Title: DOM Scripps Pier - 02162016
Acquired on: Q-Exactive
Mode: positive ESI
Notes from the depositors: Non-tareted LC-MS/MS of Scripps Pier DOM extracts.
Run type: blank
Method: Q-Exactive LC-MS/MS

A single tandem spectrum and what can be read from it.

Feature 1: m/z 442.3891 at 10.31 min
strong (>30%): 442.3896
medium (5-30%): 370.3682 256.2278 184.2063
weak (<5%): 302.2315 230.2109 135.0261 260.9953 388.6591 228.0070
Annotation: Tentative composition C26H52NO4+. (p = 0.66).
Peak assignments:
- m/z 184.2063 C12H26N+
- m/z 230.2109 C13H28NO2+
- m/z 256.2278 C15H30NO2+
- m/z 302.2315 C16H32NO4+
- m/z 370.3682 C23H48NO2+ (loss of C3H4O2)
- m/z 442.3896 precursor
